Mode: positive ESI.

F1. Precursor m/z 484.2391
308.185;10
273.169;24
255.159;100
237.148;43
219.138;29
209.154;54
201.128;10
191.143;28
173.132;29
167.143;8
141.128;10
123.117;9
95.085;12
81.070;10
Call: C20H38NO12+; most likely C20H34O12 as [M+NH4]+. No structure assigned. Likely class: Fatty Acyls. (p = 0.94). Retention 180 s.
Peaks:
81.070 C6H9+
95.085 C7H11+
123.117 C9H15+
141.128 C9H17O+
167.143 C11H19O+
173.132 C13H17+
191.143 C13H19O+
201.128 C14H17O+
209.154 C13H21O2+
219.138 C14H19O2+
237.148 C14H21O3+
255.159 C14H23O4+
273.169 C14H25O5+
308.185 C17H26NO4+

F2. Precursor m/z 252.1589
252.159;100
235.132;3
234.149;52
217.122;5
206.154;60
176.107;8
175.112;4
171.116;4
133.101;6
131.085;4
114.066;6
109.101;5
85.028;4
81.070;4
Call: C14H22NO3+; most likely C14H21NO3 as [M+H]+. No structure assigned. (p = 0.84). Retention 182 s.
Peaks:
81.070 C6H9+
85.028 C4H5O2+
109.101 C8H13+
131.085 C10H11+
133.101 C10H13+
171.116 C13H15+ (CH7NO3 lost)
175.112 C12H15O+ (C2H7NO2 lost)
176.107 C11H14NO+ (C3H8O2 lost)
206.154 C13H20NO+ (CH2O2 lost)
217.122 C14H17O2+ (H2O + NH3 lost)
234.149 C14H20NO2+ (H2O lost)
235.132 C14H19O3+ (NH3 lost)
252.159 C14H22NO3+ precursor

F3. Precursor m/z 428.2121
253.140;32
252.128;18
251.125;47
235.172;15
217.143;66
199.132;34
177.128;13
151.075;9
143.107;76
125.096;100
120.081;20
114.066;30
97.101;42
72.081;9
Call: The ion is C17H34NO11+. Likely class: Fatty Acyls. (p = 0.99). Retention 184 s.
Peaks:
97.101 C7H13+
125.096 C8H13O+
143.107 C8H15O2+
151.075 C9H11O2+
177.128 C12H17O+
199.132 C11H19O3+
217.143 C11H21O4+

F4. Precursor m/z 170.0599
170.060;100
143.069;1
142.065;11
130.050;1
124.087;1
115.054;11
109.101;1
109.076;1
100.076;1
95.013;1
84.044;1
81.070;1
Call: The ion is C11H8NO+. (p = 1.00). Retention 188 s.
Candidates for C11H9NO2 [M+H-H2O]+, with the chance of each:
Indoleacrylic acid, O=C(O)C=Cc1c[nH]c2ccccc12, p=30%
3-amino-2-naphthoic acid, Nc1cc2ccccc2cc1C(=O)O, p=4%
something else, p=66%
Peaks:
115.054 C9H7+ (C2HNO lost)
142.065 C10H8N+ (CO lost)
170.060 C11H8NO+ precursor

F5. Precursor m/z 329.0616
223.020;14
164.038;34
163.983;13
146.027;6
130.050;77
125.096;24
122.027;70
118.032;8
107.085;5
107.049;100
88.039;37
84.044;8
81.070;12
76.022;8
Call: C13H17N2O4S2+; most likely C13H16N2O4S2 as [M+H]+. No structure assigned. Likely class: Carboxylic acids and derivatives. (p = 0.98). Retention 189 s.
Peaks:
76.022 C2H6NS+
81.070 C6H9+
84.044 C4H6NO+
88.039 C3H6NO2+
107.049 C7H7O+
107.085 C8H11+
118.032 C4H8NOS+
122.027 C3H8NO2S+
125.096 C8H13O+
130.050 C5H8NO3+
146.027 C5H8NO2S+
163.983 C4H6NO2S2+
164.038 C5H10NO3S+
223.020 C6H11N2O3S2+

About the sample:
Sample origin: Homo sapiens
Instrument: Q Exactive
Study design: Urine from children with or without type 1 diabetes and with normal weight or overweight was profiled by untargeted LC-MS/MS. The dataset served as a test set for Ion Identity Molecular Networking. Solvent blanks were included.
Method: C18 RP-UHPLC, positive mode, Q Exactive
Material: urine
Study: IIN - Seed Urine Data
